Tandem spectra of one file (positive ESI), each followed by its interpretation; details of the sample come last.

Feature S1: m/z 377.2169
97.1009,3 107.0860,4 125.0966,5[C8H13O+] 132.1156,2 135.1220,3 136.0798,3 136.1193,2 143.1083,3 149.0766,3 153.0896,3 163.1133,2 171.1007,19[C9H15O3+] 175.1477,4[C13H19+] 181.0519,4 189.1127,100[C9H17O4+] 190.1167,18 191.1127,5 193.1394,2 213.1719,5 219.0781,2 219.1473,2 244.1144,2 247.1438,3 248.1393,9 287.1364,3 325.1797,2 375.2085,2 375.2435,3
Annotation: Ion formula C18H33O8+; adduct and structure open. Likely class: Fatty Acyls. Observed at 3.1 min.

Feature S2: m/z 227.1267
93.0700,8[C7H9+] 95.0477,9[C6H7O+] 99.0466,8 99.0854,8 107.0845,14[C8H11+] 113.0386,7[C9H5+] 119.0854,12[C9H11+] 123.0787,8[C8H11O+] 127.0091,10 127.1133,21[C8H15O+] 135.1183,31[C10H15+] 145.1047,14 147.0800,7[C10H11O+] 149.0574,8 151.1092,8 153.1016,8 163.1131,53[C11H15O+] 164.1121,8 167.0721,15[C9H11O3+] 181.1227,13[C11H17O2+] 190.9705,8 191.1071,13[C12H15O2+] 198.0891,9 209.0748,10 209.1204,28 210.1227,8 211.0969,8[C11H15O4+] 227.1302,100[precursor]
Annotation: Ion formula C12H19O4+; adduct and structure open. Observed at 3.7 min.

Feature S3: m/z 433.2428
93.0736,3 97.1026,6[C7H13+] 108.0879,3 109.0999,5[C8H13+] 125.0955,23[C8H13O+] 141.0870,3 143.1084,3 149.1031,3 153.0897,5[C9H13O2+] 157.0361,3 171.1007,13[C9H15O3+] 189.1117,24[C9H17O4+] 190.1148,4 194.0869,3 227.1281,62[C12H19O4+] 228.1305,8 231.1313,3 245.1382,100[C12H21O5+] 246.1423,21 387.1444,3 397.2213,15[C21H33O7+] 398.2266,4 399.2435,5 411.2056,3 415.2324,51[C21H35O8+] 416.2330,16 417.2427,4 431.2245,5
Annotation: Tentative composition C21H37O9+. Observed at 4.3 min.

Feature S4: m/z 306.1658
86.0966,13[C5H12N+] 87.0984,4 102.0551,6[C4H8NO2+] 129.0652,4 132.1020,40[C6H14NO2+] 133.1039,4 137.1108,3 147.0753,25[C5H11N2O3+] 148.0792,6 157.0579,3 165.0929,3 166.0872,2 173.1295,13[C8H17N2O2+] 175.0721,100[C6H11N2O4+] 175.1493,3 176.0754,15 183.1143,7[C9H15N2O2+] 184.1175,3 201.1250,5[C9H17N2O3+] 219.1343,31[C9H19N2O4+] 220.1397,4 237.0348,3 243.2159,3 246.1284,2 270.1454,15[C12H20N3O4+] 288.1556,22[C12H22N3O5+] 289.1609,2 306.1670,59[precursor]
Annotation: C12H24N3O6+; most likely C12H23N3O6 as [M+H]+. No structure assigned. Likely class: Polypeptides. Observed at 0.8 min.
Structure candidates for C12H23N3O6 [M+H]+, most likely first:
- Ser-Ser-Leu, CC(C)CC(NC(=O)C(CO)NC(=O)C(N)CO)C(=O)O: 0.30
- Ser-Ser-Ile, CCC(C)C(NC(=O)C(CO)NC(=O)C(N)CO)C(=O)O: 0.11
- other: 0.59

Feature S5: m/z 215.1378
95.0840,5[C7H11+] 109.1031,7[C8H13+] 111.0799,9[C7H11O+] 117.1573,5 119.0855,4[C9H11+] 123.0783,6[C3H11N2O3+] 126.1273,5[C8H16N+] 129.0525,5 136.1115,6[C9H14N+] 137.0795,5 137.0961,14[C9H13O+] 141.0552,9[C7H9O3+] 145.0650,5 152.0110,4 154.1229,51[C9H16NO+] 155.1096,10 161.0570,6 172.1335,100[C9H18NO2+] 172.1810,6 173.1388,8 181.0854,5 181.1134,4 197.1264,36[C10H17N2O2+] 198.0998,4 198.1390,6 199.0989,4 202.0518,5 215.1407,33[precursor]
Annotation: C10H19N2O3+; most likely C10H18N2O3 as [M+H]+. No structure assigned. Observed at 2.6 min.
Structure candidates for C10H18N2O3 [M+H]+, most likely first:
- Dethiobiotin, CC1NC(=O)NC1CCCCCC(=O)O: 0.37
- 2-[1-[(carbamoylamino)methyl]cyclohexyl]acetic acid, NC(=O)NCC1(CC(=O)O)CCCCC1: 0.16
- other: 0.47

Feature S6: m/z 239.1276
75.0439,4[C3H7O2+] 77.0620,4 99.0813,4[C6H11O+] 105.0337,37[C7H5O+] 105.0602,5 106.0347,5 107.0372,3 113.1252,3 117.0912,26[C6H13O2+] 118.0853,4 123.0424,6[C7H7O2+] 163.0269,3 163.0754,100[C10H11O2+] 163.1210,4 164.0781,19 165.0777,5 179.0051,3 182.0931,5 195.0760,3 205.0809,4 213.0440,6 215.0614,4 221.0634,3 221.1108,4 221.1329,3 228.0674,4 229.0888,4 239.1250,8
Annotation: C13H19O4+; most likely C13H18O4 as [M+H]+. No structure assigned. Likely class: Benzene and substituted derivatives. Observed at 4.1 min.
Structure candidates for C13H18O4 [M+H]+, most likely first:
- 1-(2-hydroxypropoxy)propan-2-yl benzoate, CC(O)COCC(C)OC(=O)c1ccccc1: 0.30
- 3-(3-hydroxypropoxy)propyl benzoate, O=C(OCCCOCCCO)c1ccccc1: 0.12
- 2-(2-hydroxypropoxy)propyl benzoate, CC(O)COC(C)COC(=O)c1ccccc1: 0.06
- 1-(1-hydroxypropan-2-yloxy)propan-2-yl benzoate, CC(CO)OCC(C)OC(=O)c1ccccc1: 0.06
- 2-(1-hydroxypropan-2-yloxy)propyl benzoate, CC(CO)OC(C)COC(=O)c1ccccc1: 0.03
- other: 0.43

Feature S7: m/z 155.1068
79.0526,2[C6H7+] 85.0122,2 85.0293,4[C4H5O2+] 85.0654,2[C5H9O+] 91.0571,2 92.0572,2 93.0704,9[C7H9+] 94.0716,2 95.0558,2 95.0858,32[C7H11+] 96.0896,3 97.0677,2 99.0278,3 99.0808,4[C6H11O+] 101.0613,5[C5H9O2+] 103.0391,2 109.0647,2[C7H9O+] 109.1012,20[C8H13+] 110.1052,3 113.0599,3[C6H9O2+] 119.0857,9[C9H11+] 120.0885,4 127.1120,8[C8H15O+] 127.1324,2 137.0961,31[C9H13O+] 138.0989,6 153.0738,2 155.1075,100[precursor]
Annotation: Ion formula C9H15O2+; adduct and structure open. Likely class: Lactones. Observed at 3.6 min.

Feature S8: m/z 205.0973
86.0605,3 114.0558,7[C5H8NO2+] 118.0591,2 144.0816,3 146.0607,9[C9H8NO+] 147.0649,3 159.0921,5[C10H11N2+] 170.0599,3 188.0714,100[C11H10NO2+] 189.0746,13 205.0968,31[precursor]
Annotation: Ion formula C11H13N2O2+; adduct and structure open. Likely class: Indoles and derivatives. Observed at 1.2 min.

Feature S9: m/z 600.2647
159.0836,2 161.0898,3 171.0790,2[C12H11O+] 178.0576,2 187.0759,5[C12H11O2+] 189.0883,2 201.0899,6[C13H13O2+] 219.1022,4[C13H15O3+] 221.1164,4[C13H17O3+] 231.1009,4[C14H15O3+] 233.1415,3 237.1134,4[C13H17O4+] 249.1125,100[C14H17O4+] 250.1156,21 251.1260,13[C14H19O4+] 267.0906,4 267.1230,44[C14H19O5+] 267.1787,2 268.1277,6 297.1360,2 328.1162,2 381.1724,2 391.1711,3 409.9506,2 440.1519,3 462.1159,3 495.1493,10 541.8211,2
Annotation: Formula C28H38O13, ion [M+NH4]+. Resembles Lyoniresinol 9'-glucoside (COc1cc(C2c3c(cc(OC)c(O)c3OC)CC(CO)C2COC2OC(CO)C(O)C(O)C2O)cc(OC)c1O) but not peak for peak; possibly an isomer. Alternative with the same formula: COc1cc(C2c3c(cc(OC)c(O)c3OC)CC(COC3OC(CO)C(O)C(O)C3O)C2CO)cc(OC)c1O. Observed at 2.7 min.

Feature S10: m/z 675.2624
137.0580,14[C8H9O2+] 145.0484,5[C6H9O4+] 151.0393,100[C8H7O3+] 152.0406,13 163.0646,5 169.0493,18[C8H9O4+] 181.0503,10[C9H9O4+] 211.0673,4 219.1178,4[C17H15+] 221.1182,4[C13H17O3+] 270.0858,4 271.0880,5 295.0806,11[C14H15O7+] 295.1371,6[C12H23O8+] 313.0918,80[C14H17O8+] 314.0946,22 315.0979,6 327.1592,9[C20H23O4+] 328.1585,6 331.1554,4[C19H23O5+] 335.1879,4[C19H27O5+] 343.0966,5[C22H15O4+] 345.1687,8[C20H25O5+] 387.1370,4 407.2104,4[C22H31O7+] 633.0205,5 670.3782,5 671.8434,5
Annotation: C34H43O14+; most likely C34H42O14 as [M+H]+. No structure assigned. Likely class: Lignan glycosides. Observed at 3.5 min.
Structure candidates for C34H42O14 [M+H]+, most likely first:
- COc1cc(CC(CO)C(CO)Cc2ccc(OC3OC(COC(=O)c4ccc(O)c(OC)c4)C(O)C(O)C3O)c(OC)c2)ccc1O: 0.44
- other: 0.56

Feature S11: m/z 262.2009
99.0456,5[C5H7O2+] 109.1020,10[C8H13+] 113.0596,6[C6H9O2+] 117.0842,5 121.0981,4 123.0822,8[C8H11O+] 127.1120,19[C8H15O+] 133.0467,4 133.0995,9[C10H13+] 135.1198,5 143.1051,4[C8H15O2+] 149.1286,4 151.1105,6[C10H15O+] 163.1490,5[C12H19+] 169.1224,7[C10H17O2+] 173.1362,5 174.1175,4 189.1098,12 191.1421,7[C13H19O+] 207.1023,6 209.1549,20[C13H21O2+] 210.1606,10 227.1643,100[C13H23O3+] 228.1691,23 243.2316,4 245.1412,13 247.1451,5 260.1427,5
Annotation: C13H28NO4+; most likely C13H24O4 as [M+NH4]+. No structure assigned. Observed at 2.9 min.

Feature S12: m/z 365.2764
99.0792,4[C6H11O+] 126.0231,2 126.0522,11[C4H9NNaO2+] 163.1107,3 183.1776,3 191.0816,4 206.1516,3[C11H21NNaO+] 217.8299,3 233.9695,4 234.1888,2 240.2329,14[C15H30NO+] 241.2339,7 262.2114,19[C15H29NNaO+] 262.2621,3 263.1846,4 263.2203,3 267.1644,3 296.1313,3 307.2097,3 307.2742,21 308.2771,4 321.3054,2 347.1983,3 349.1938,5 351.2026,4 363.2012,4 363.2712,3 365.2776,100[precursor]
Annotation: [M+Na]+ of C19H38N2O3: Lauramidopropyl betaine, CCCCCCCCCCCC(=O)NCCC[N+](C)(C)CC(=O)[O-], or an isomer much like it. Observed at 4.6 min.
Structure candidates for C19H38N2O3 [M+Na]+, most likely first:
- Lauramidopropyl betaine, CCCCCCCCCCCC(=O)NCCC[N+](C)(C)CC(=O)[O-]: 1.00
- other: 0.00

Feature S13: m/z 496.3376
80.0251,10 97.0892,8 104.1069,13[C5H14NO+] 105.1051,9 109.1033,16 133.0857,12 139.0766,8[C8H11O2+] 151.1162,8 163.0294,10 171.0880,11 181.0358,10 184.0722,68[C5H15NO4P+] 185.0729,8 195.1260,9 204.1256,8[C9H18NO4+] 211.1541,9 219.1105,8 222.1365,8 257.1563,8[C17H21O2+] 258.1133,13 312.1301,9 386.1658,9 393.2895,8 420.7386,9 457.3468,9 464.7143,8 494.3354,8 496.3386,100
Annotation: lysophosphatidylcholine; LPC 16:0; C24H50NO7P; [M+H]+. Observed at 5.9 min.

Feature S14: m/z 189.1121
80.0555,1 83.0834,1 90.0554,1 94.0794,1 95.0865,1 97.0579,1 97.1023,20[C7H13+] 98.1042,1 99.0804,1 101.0595,1 101.0956,1 107.0871,6[C8H11+] 111.0818,3 117.0701,1 118.0776,1 125.0963,20[C8H13O+] 126.0997,4 133.1088,1 135.0801,3[C9H11O+] 136.0869,1 143.1056,1[C8H15O2+] 144.0023,1 144.1050,1 149.1545,1 153.0893,4[C9H13O2+] 171.1020,14[C9H15O3+] 172.1072,1 189.1126,100[precursor]
Annotation: C9H16O4, [M+H]+: Azelaic acid or an isomer (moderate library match). O=C(O)CCCCCCCC(=O)O Lipid shorthand: FA 9:1;O2. Observed at 3.1 min.

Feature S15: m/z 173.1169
85.0324,7 86.0306,5 93.0715,8[C7H9+] 94.0716,5 95.0876,9 97.0540,7 99.0458,7[C5H7O2+] 99.0833,6 99.1230,4 106.0424,6 109.1009,20[C8H13+] 110.1188,8 111.0822,5[C7H11O+] 113.0601,9[C6H9O2+] 119.0863,9[C9H11+] 127.1122,8[C8H15O+] 137.0966,20[C9H13O+] 138.1039,9 149.0135,5 154.9521,3 155.0773,9 155.1066,100[C9H15O2+] 156.1082,9 156.1393,3 162.0775,8 173.1200,9
Annotation: C9H17O3+; most likely C9H16O3 as [M+H]+. No structure assigned. Observed at 3.7 min.
Structure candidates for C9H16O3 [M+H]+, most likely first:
- 4-oxononanoic acid, CCCCCC(=O)CCC(=O)O: 0.20
- 6-(2-hydroxybutyl)oxan-2-one, CCC(O)CC1CCCC(=O)O1: 0.06
- other: 0.74

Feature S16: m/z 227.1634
99.0432,11[C5H7O2+] 107.0854,17[C8H11+] 109.1001,62[C8H13+] 110.1040,12 116.1229,14 122.1060,11 123.0798,23[C8H11O+] 124.0835,12 127.0756,23[C7H11O2+] 127.1117,100[C8H15O+] 137.0954,20[C9H13O+] 140.1166,16 149.1333,21[C11H17+] 149.1568,12 151.1115,27[C10H15O+] 153.0927,16[C9H13O2+] 164.1192,11 167.1103,14 167.1437,18[C11H19O+] 169.0957,11 173.1346,25[C13H17+] 191.1432,80[C13H19O+] 192.1470,13 194.0759,17 209.1142,15 209.1535,92[C13H21O2+] 210.1531,20 227.1651,75[precursor]
Annotation: Ion formula C13H23O3+; adduct and structure open. Observed at 2.9 min.

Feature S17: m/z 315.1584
91.0561,5[C7H7+] 121.0673,5 125.0592,10[C7H9O2+] 135.0803,5[C9H11O+] 146.0815,6 155.0969,6 162.1152,5 168.0590,5 199.0766,11[C13H11O2+] 210.1222,5 211.0754,41[C14H11O2+] 212.0769,14 215.0846,5[C17H11+] 223.0726,9 225.0898,22[C15H13O2+] 237.0896,22[C16H13O2+] 238.0947,10 241.0859,15[C15H13O3+] 242.0916,9 253.1222,6[C17H17O2+] 261.1314,6 271.0933,5 279.1386,100[C19H19O2+] 280.1415,36 297.1484,24[C19H21O3+] 298.1542,10 299.1372,6 308.1424,5
Annotation: C19H23O4+; most likely C19H22O4 as [M+H]+. No structure assigned. Observed at 2.7 min.
Structure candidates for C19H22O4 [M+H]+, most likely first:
- Oc1ccc2cc1Oc1ccc(cc1)CCC(O)CC(O)CC2: 0.32
- Oc1ccc2cc1Oc1ccc(cc1)CCCCC(O)C(O)C2 (in silico): 0.04
- Oc1ccc2cc1Oc1ccc(cc1)C(O)CCCC(O)CC2: 0.04
- Oc1ccc2cc1Oc1ccc(cc1)C(O)CC(O)CCCC2: 0.03
- other: 0.57

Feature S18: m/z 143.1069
81.0688,7[C6H9+] 83.0895,14 85.0634,10[C5H9O+] 95.0804,8 97.1016,76[C7H13+] 98.1023,15 101.0954,11[C6H13O+] 107.0849,13[C8H11+] 121.9475,13 125.0969,100[C8H13O+] 125.1438,10 126.1013,19 143.1068,78[precursor]
Annotation: C8H15O2+; most likely C8H14O2 as [M+H]+. No structure assigned. Observed at 2.7 min.
Structure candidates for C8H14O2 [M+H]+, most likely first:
- CCCC1CCCC(=O)O1: 0.21
- gamma-Octanolactone, CCCCC1CCC(=O)O1: 0.12
- other: 0.67

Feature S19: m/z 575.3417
125.0970,20[C8H13O+] 171.0985,49 179.1091,16 189.1117,80[C9H17O4+] 193.1255,15 200.1317,13 227.1280,97[C12H19O4+] 245.1387,35[C12H21O5+] 293.2160,29 369.2274,28[C20H33O6+] 370.2281,35 387.2383,100[C20H35O7+] 388.2396,28 395.2400,15[C22H35O6+] 400.2394,13 415.2332,65[C21H35O8+] 416.2382,23 417.2316,12[C17H37O11+] 455.2592,24[C24H39O8+] 456.2755,16 517.2783,12 539.3248,41[C29H47O9+] 540.3231,21 555.3592,16 557.3304,88[C29H49O10+] 558.3313,32 559.3462,13 573.3243,19
Annotation: C29H51O11+; most likely C29H50O11 as [M+H]+. No structure assigned. Likely class: Glycerolipids. Observed at 5.1 min.

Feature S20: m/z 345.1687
104.1031,8 109.0639,10[C7H9O+] 133.0654,14[C9H9O+] 137.0608,100[C8H9O2+] 147.0799,19[C10H11O+] 149.0635,9 161.9989,7 163.0748,36[C10H11O2+] 164.0794,10 171.1273,10 179.1093,8 181.0498,20[C9H9O4+] 183.1014,13[C10H15O3+] 186.0434,9 188.1135,7 190.1374,7 203.0896,7[C9H15O5+] 203.1109,8 233.0766,10 235.1128,8[C17H15O+] 272.2242,7 291.1950,9 295.1340,27[C19H19O3+] 296.1341,10 327.1166,8 327.1599,22[C20H23O4+] 328.1581,9 329.2001,8
Annotation: Ion formula C20H25O5+; adduct and structure open. Observed at 3.3 min.
Structure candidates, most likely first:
- 3,4-Divanillyltetrahydrofuran, COc1cc(CC2COCC2Cc2ccc(O)c(OC)c2)ccc1O as [M+H]+: 0.05
- Secoisolariciresinol, COc1cc(CC(CO)C(CO)Cc2ccc(O)c(OC)c2)ccc1O as [M+H-H2O]+: 0.05
- other: 0.90

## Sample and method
Source: Homo sapiens
Instrument: maXis
Material: skin swab, lower back
Method: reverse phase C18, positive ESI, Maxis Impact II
Clinical group: healthy
Time: Week 9
Project: Lululemon clothes study
Tags: clothes, beauty
